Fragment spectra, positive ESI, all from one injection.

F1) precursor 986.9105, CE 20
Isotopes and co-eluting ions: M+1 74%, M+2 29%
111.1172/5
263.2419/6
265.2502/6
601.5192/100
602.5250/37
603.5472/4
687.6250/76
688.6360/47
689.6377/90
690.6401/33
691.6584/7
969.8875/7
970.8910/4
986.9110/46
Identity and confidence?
The ion is C63H120NO6+. Estimated probability 1.00. tR 10.9 min.
Annotated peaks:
111.1172 = C8H15+
601.5192 = C39H69O4+
687.6250 = C45H83O4+
691.6584 = C45H87O4+
969.8875 = C63H117O6+ (loss of NH3)
986.9110 = C63H120NO6+ precursor

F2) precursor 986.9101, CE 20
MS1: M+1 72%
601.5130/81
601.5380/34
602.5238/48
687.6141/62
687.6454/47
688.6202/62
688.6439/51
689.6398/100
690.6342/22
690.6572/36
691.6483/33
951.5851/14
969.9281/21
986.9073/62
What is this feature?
The ion is C63H120NO6+. Estimated probability 1.00. tR 10.9 min.
Annotated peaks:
601.5380 = C36H73O6+
687.6454 = C42H87O6+
688.6202 = C44H82NO4+
688.6439 = C41H86NO6+
689.6398 = C45H85O4+
690.6342 = C44H84NO4+
986.9073 = C63H120NO6+ precursor

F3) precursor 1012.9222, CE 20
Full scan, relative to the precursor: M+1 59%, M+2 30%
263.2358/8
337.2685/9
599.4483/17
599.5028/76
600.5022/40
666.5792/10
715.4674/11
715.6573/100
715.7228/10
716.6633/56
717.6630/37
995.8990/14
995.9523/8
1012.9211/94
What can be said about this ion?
The ion is C65H122NO6+. Likely class: Glycerolipids. Estimated probability 1.00. tR 11.0 min.
Annotated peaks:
263.2358 = C18H31O+
599.5028 = C39H67O4+
600.5022 = C38H66NO4+
715.6573 = C47H87O4+
995.8990 = C65H119O6+ (loss of NH3)
1012.9211 = C65H122NO6+ precursor

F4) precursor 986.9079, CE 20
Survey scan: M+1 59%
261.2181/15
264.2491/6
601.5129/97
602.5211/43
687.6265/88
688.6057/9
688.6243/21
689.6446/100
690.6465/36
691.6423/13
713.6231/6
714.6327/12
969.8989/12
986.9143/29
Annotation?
The ion is C63H120NO6+. Likely class: Glycerolipids. Estimated probability 1.00. tR 11.0 min.
Annotated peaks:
687.6265 = C45H83O4+
688.6243 = C44H82NO4+
689.6446 = C45H85O4+
986.9143 = C63H120NO6+ precursor

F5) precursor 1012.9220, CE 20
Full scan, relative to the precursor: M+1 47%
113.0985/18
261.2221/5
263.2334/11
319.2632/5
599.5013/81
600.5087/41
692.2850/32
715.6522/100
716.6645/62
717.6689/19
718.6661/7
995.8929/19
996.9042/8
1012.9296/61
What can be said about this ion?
The ion is C65H122NO6+. Estimated probability 1.00. tR 11.0 min.
Annotated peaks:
261.2221 = C18H29O+
319.2632 = C21H35O2+
599.5013 = C39H67O4+
995.8929 = C65H119O6+ (loss of NH3)
1012.9296 = C65H122NO6+ precursor

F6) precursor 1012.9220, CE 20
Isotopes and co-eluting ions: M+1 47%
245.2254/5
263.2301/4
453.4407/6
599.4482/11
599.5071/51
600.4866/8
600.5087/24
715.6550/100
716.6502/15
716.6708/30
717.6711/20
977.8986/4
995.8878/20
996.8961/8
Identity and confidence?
The ion is C65H122NO6+. Estimated probability 1.00. tR 11.0 min.
Annotated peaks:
245.2254 = C18H29+
599.5071 = C39H67O4+
715.6550 = C47H87O4+
716.6502 = C46H86NO4+
716.6708 = C43H90NO6+
717.6711 = C47H89O4+
996.8961 = C64H118NO6+ (loss of CH4)

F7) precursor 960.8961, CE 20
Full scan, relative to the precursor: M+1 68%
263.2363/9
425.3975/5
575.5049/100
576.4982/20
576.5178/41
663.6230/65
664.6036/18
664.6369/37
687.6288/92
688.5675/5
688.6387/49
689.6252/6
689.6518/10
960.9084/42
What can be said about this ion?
The ion is C61H118NO6+. Estimated probability 1.00. tR 10.9 min.
Annotated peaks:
263.2363 = C18H31O+
425.3975 = C27H53O3+
575.5049 = C37H67O4+
576.4982 = C36H66NO4+
576.5178 = C33H70NO6+
663.6230 = C43H83O4+
687.6288 = C45H83O4+

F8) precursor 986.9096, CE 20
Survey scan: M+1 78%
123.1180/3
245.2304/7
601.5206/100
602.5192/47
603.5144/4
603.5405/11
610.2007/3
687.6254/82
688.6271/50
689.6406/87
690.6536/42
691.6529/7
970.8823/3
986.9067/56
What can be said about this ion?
The ion is C63H120NO6+. Likely class: Glycerolipids. Estimated probability 1.00. tR 10.9 min.
Annotated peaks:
601.5206 = C39H69O4+
602.5192 = C38H68NO4+
687.6254 = C45H83O4+
688.6271 = C44H82NO4+
689.6406 = C45H85O4+
986.9067 = C63H120NO6+ precursor

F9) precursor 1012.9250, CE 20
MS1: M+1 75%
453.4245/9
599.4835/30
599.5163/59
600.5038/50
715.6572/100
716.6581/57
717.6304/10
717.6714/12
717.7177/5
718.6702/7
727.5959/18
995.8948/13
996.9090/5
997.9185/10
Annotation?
The ion is C65H122NO6+. Estimated probability 0.95. tR 11.0 min.
Annotated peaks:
600.5038 = C38H66NO4+
715.6572 = C47H87O4+
716.6581 = C46H86NO4+
717.6714 = C47H89O4+
717.7177 = C48H93O3+
718.6702 = C46H88NO4+
995.8948 = C65H119O6+ (loss of NH3)

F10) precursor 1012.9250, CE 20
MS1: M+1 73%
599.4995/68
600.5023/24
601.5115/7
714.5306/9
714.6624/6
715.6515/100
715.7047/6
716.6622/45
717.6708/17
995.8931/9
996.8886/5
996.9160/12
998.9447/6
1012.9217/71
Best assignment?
The ion is C65H122NO6+. Likely class: Glycerolipids. Estimated probability 1.00. tR 11.0 min.
Annotated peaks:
599.4995 = C39H67O4+
714.6624 = C43H88NO6+
717.6708 = C47H89O4+
995.8931 = C65H119O6+ (loss of NH3)
996.8886 = C64H118NO6+ (loss of CH4)
1012.9217 = C65H122NO6+ precursor

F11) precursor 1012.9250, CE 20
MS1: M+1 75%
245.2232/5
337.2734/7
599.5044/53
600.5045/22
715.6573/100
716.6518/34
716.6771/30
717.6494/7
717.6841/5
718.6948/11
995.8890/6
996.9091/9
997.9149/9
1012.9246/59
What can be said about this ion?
The ion is C65H122NO6+. Estimated probability 0.99. tR 11.0 min.
Annotated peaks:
337.2734 = C21H37O3+
599.5044 = C39H67O4+
715.6573 = C47H87O4+
716.6518 = C46H86NO4+
716.6771 = C43H90NO6+
1012.9246 = C65H122NO6+ precursor

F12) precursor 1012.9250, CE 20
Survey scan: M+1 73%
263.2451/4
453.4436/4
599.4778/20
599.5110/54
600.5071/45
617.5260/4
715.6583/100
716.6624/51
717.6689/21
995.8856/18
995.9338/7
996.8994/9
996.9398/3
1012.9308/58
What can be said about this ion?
The ion is C65H122NO6+. Likely class: Glycerolipids. Estimated probability 0.99. tR 11.0 min.
Annotated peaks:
715.6583 = C47H87O4+
996.8994 = C64H118NO6+ (loss of CH4)
1012.9308 = C65H122NO6+ precursor

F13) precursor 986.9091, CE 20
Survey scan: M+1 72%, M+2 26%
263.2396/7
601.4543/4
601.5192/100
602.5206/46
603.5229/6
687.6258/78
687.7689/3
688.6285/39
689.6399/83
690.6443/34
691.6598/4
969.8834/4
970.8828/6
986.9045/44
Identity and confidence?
The ion is C63H120NO6+. Estimated probability 1.00. tR 10.9 min.
Annotated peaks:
601.5192 = C39H69O4+
687.6258 = C45H83O4+
688.6285 = C44H82NO4+
689.6399 = C45H85O4+
691.6598 = C45H87O4+
969.8834 = C63H117O6+ (loss of NH3)
970.8828 = C62H116NO6+ (loss of CH4)
986.9045 = C63H120NO6+ precursor

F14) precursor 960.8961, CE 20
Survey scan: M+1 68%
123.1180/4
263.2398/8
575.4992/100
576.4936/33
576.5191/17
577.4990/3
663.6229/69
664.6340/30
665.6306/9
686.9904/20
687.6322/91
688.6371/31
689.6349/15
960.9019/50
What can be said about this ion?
[M+NH4]+ of TG 58:2, C61H114O6 (rule-based lipid annotation). tR 10.9 min.
Annotated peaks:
123.1180 = C9H15+
575.4992 = C37H67O4+
576.5191 = C33H70NO6+
687.6322 = C45H83O4+
960.9019 = C61H118NO6+ precursor

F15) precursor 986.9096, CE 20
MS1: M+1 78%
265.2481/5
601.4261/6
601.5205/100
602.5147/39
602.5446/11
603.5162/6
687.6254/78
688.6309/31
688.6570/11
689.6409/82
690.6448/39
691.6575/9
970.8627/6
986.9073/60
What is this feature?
The ion is C63H120NO6+. Likely class: Glycerolipids. Estimated probability 1.00. tR 10.9 min.
Annotated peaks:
601.5205 = C39H69O4+
602.5147 = C38H68NO4+
687.6254 = C45H83O4+
688.6570 = C45H86NO3+
689.6409 = C45H85O4+
691.6575 = C45H87O4+
986.9073 = C63H120NO6+ precursor

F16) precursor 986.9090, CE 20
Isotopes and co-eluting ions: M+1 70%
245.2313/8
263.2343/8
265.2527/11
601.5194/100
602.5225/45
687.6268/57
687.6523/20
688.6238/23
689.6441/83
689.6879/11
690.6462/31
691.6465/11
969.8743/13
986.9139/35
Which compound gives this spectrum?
The ion is C63H120NO6+. Likely class: Glycerolipids. Estimated probability 1.00. tR 10.9 min.
Annotated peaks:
265.2527 = C18H33O+
601.5194 = C39H69O4+
687.6268 = C45H83O4+
687.6523 = C42H87O6+
688.6238 = C44H82NO4+
689.6441 = C45H85O4+
986.9139 = C63H120NO6+ precursor

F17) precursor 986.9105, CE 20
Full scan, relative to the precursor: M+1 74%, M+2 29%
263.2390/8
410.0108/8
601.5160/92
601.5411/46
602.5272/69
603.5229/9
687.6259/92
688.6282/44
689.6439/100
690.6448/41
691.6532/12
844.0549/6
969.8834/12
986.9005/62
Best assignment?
The ion is C63H120NO6+. Estimated probability 1.00. tR 10.9 min.
Annotated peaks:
263.2390 = C18H31O+
601.5160 = C39H69O4+
601.5411 = C36H73O6+
687.6259 = C45H83O4+
689.6439 = C45H85O4+
969.8834 = C63H117O6+ (loss of NH3)
986.9005 = C63H120NO6+ precursor

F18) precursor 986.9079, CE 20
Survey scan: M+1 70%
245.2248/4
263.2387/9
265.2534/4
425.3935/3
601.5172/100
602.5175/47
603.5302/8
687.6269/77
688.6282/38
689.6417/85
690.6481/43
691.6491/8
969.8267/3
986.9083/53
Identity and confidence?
The ion is C63H120NO6+. Estimated probability 1.00. tR 10.9 min.
Annotated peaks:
245.2248 = C18H29+
263.2387 = C18H31O+
265.2534 = C18H33O+
601.5172 = C39H69O4+
602.5175 = C38H68NO4+
603.5302 = C39H71O4+
687.6269 = C45H83O4+
689.6417 = C45H85O4+
986.9083 = C63H120NO6+ precursor

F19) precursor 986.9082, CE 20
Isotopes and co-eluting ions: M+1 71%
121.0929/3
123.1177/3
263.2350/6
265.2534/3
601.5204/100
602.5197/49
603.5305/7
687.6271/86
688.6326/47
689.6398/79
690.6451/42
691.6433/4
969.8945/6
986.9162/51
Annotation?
The ion is C63H120NO6+. Estimated probability 1.00. tR 10.9 min.
Annotated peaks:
263.2350 = C18H31O+
601.5204 = C39H69O4+
603.5305 = C39H71O4+
687.6271 = C45H83O4+
689.6398 = C45H85O4+
690.6451 = C44H84NO4+
986.9162 = C63H120NO6+ precursor

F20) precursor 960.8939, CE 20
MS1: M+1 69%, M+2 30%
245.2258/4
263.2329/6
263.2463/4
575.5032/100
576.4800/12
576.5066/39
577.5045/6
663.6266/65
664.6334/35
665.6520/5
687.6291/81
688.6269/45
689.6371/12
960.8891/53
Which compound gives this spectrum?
The ion is C61H118NO6+. Estimated probability 1.00. tR 10.9 min.
Annotated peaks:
575.5032 = C37H67O4+
663.6266 = C43H83O4+
687.6291 = C45H83O4+
688.6269 = C44H82NO4+
960.8891 = C61H118NO6+ precursor

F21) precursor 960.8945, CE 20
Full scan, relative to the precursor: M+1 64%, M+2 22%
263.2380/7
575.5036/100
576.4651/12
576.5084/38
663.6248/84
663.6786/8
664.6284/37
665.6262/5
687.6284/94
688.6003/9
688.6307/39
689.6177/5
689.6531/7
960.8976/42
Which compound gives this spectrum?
The ion is C61H118NO6+. Estimated probability 1.00. tR 10.9 min.
Annotated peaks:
263.2380 = C18H31O+
575.5036 = C37H67O4+
663.6248 = C43H83O4+
687.6284 = C45H83O4+
960.8976 = C61H118NO6+ precursor

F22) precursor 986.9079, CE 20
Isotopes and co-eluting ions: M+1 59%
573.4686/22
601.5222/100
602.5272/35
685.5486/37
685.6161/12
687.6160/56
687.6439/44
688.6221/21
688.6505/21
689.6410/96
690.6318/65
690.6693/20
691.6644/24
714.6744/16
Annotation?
The ion is C63H120NO6+. Estimated probability 0.98. tR 11.0 min.
Annotated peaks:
601.5222 = C39H69O4+
685.6161 = C45H81O4+
688.6505 = C41H86NO6+
689.6410 = C45H85O4+
691.6644 = C45H87O4+
714.6744 = C47H88NO3+

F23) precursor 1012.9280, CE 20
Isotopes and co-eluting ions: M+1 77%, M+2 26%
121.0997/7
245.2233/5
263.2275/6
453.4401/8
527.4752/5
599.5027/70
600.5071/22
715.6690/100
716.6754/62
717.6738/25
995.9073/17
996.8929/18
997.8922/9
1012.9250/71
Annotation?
The ion is C65H122NO6+. Likely class: Glycerolipids. Estimated probability 0.99. tR 11.0 min.
Annotated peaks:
599.5027 = C39H67O4+
716.6754 = C43H90NO6+
995.9073 = C65H119O6+ (loss of NH3)
996.8929 = C64H118NO6+ (loss of CH4)
1012.9250 = C65H122NO6+ precursor

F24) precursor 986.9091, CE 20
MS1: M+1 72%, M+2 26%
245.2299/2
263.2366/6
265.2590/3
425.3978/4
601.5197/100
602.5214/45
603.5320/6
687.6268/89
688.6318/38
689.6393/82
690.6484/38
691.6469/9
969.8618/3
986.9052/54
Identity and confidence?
Lipid: TG 60:3 (C63H116O6, [M+NH4]+). Sum composition; the individual chains are not resolved. tR 10.9 min.
Annotated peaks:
263.2366 = C18H31O+
601.5197 = C39H69O4+
603.5320 = C39H71O4+
687.6268 = C45H83O4+
689.6393 = C45H85O4+
986.9052 = C63H120NO6+ precursor

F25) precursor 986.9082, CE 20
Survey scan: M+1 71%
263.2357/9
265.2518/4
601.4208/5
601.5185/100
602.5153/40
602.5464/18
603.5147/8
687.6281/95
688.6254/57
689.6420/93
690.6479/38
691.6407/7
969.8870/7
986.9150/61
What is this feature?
The ion is C63H120NO6+. Estimated probability 1.00. tR 10.9 min.
Annotated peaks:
263.2357 = C18H31O+
265.2518 = C18H33O+
601.5185 = C39H69O4+
602.5153 = C38H68NO4+
687.6281 = C45H83O4+
688.6254 = C44H82NO4+
689.6420 = C45H85O4+
969.8870 = C63H117O6+ (loss of NH3)
986.9150 = C63H120NO6+ precursor

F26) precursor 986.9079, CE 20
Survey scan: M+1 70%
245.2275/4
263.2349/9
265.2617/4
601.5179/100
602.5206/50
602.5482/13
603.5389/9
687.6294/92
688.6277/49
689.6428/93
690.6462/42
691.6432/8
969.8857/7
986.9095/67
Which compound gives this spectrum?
The ion is C63H120NO6+. Estimated probability 1.00. tR 10.9 min.
Annotated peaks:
263.2349 = C18H31O+
601.5179 = C39H69O4+
602.5482 = C39H72NO3+
603.5389 = C39H71O4+
687.6294 = C45H83O4+
688.6277 = C44H82NO4+
689.6428 = C45H85O4+
969.8857 = C63H117O6+ (loss of NH3)
986.9095 = C63H120NO6+ precursor

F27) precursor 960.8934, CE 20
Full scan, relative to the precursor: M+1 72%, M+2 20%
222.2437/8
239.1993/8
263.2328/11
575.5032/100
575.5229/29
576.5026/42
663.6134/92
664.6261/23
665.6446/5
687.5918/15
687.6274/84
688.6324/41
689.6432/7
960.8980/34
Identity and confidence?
The ion is C61H118NO6+. Estimated probability 0.97. tR 10.9 min.
Annotated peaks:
239.1993 = C15H27O2+
575.5032 = C37H67O4+
575.5229 = C34H71O6+
576.5026 = C36H66NO4+
664.6261 = C42H82NO4+
665.6446 = C43H85O4+
687.6274 = C45H83O4+
689.6432 = C45H85O4+
960.8980 = C61H118NO6+ precursor

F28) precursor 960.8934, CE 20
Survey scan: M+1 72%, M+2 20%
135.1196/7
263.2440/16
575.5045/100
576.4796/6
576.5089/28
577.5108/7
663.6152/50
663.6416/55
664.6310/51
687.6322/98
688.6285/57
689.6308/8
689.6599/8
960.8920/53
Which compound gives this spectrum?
The ion is C61H118NO6+. Likely class: Glycerolipids. Estimated probability 1.00. tR 10.9 min.
Annotated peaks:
575.5045 = C37H67O4+
687.6322 = C45H83O4+
688.6285 = C44H82NO4+
960.8920 = C61H118NO6+ precursor

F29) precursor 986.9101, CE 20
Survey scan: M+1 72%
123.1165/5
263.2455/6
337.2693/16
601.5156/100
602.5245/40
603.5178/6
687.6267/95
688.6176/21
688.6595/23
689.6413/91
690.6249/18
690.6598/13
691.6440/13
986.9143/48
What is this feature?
The ion is C63H120NO6+. Estimated probability 1.00. tR 10.9 min.
Annotated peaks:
123.1165 = C9H15+
601.5156 = C39H69O4+
687.6267 = C45H83O4+
688.6595 = C45H86NO3+
689.6413 = C45H85O4+
986.9143 = C63H120NO6+ precursor

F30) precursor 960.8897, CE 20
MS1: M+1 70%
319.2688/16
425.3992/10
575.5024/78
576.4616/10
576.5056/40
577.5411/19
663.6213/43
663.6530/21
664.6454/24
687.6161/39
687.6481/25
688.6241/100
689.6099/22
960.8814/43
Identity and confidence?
The ion is C61H118NO6+. Estimated probability 0.97. tR 10.9 min.
Annotated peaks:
425.3992 = C27H53O3+
575.5024 = C37H67O4+
687.6481 = C42H87O6+
688.6241 = C44H82NO4+
689.6099 = C44H81O5+

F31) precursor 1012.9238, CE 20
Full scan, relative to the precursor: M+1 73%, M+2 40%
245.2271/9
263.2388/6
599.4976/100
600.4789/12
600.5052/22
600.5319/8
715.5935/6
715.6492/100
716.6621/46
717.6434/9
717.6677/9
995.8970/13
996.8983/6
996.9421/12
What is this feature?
The ion is C65H122NO6+. Estimated probability 1.00. tR 11.0 min.
Annotated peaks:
245.2271 = C18H29+
263.2388 = C18H31O+
717.6434 = C46H85O5+
995.8970 = C65H119O6+ (loss of NH3)

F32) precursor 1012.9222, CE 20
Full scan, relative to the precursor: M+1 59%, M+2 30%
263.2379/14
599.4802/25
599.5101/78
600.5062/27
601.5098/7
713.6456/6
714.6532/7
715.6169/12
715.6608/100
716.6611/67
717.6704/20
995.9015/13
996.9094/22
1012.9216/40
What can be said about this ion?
The ion is C65H122NO6+. Estimated probability 1.00. tR 11.0 min.
Annotated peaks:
263.2379 = C18H31O+
713.6456 = C47H85O4+
715.6608 = C47H87O4+
716.6611 = C46H86NO4+
717.6704 = C47H89O4+
995.9015 = C65H119O6+ (loss of NH3)
1012.9216 = C65H122NO6+ precursor

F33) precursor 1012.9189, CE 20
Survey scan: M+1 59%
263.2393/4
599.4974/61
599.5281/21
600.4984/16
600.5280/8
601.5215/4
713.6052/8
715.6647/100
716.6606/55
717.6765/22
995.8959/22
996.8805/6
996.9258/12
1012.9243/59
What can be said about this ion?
The ion is C65H122NO6+. Estimated probability 1.00. tR 11.0 min.
Annotated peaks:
601.5215 = C39H69O4+
713.6052 = C46H81O5+
715.6647 = C47H87O4+
716.6606 = C46H86NO4+
717.6765 = C47H89O4+
995.8959 = C65H119O6+ (loss of NH3)
1012.9243 = C65H122NO6+ precursor

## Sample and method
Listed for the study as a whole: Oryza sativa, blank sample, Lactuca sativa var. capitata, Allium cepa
Mass spectrometer: Waters Xevo G2 Q-Tof
Sample: organism: Oryza glumipatula; strain: W1185; biomaterial provider: National BioResource Project; tissue: caryopsis
Title: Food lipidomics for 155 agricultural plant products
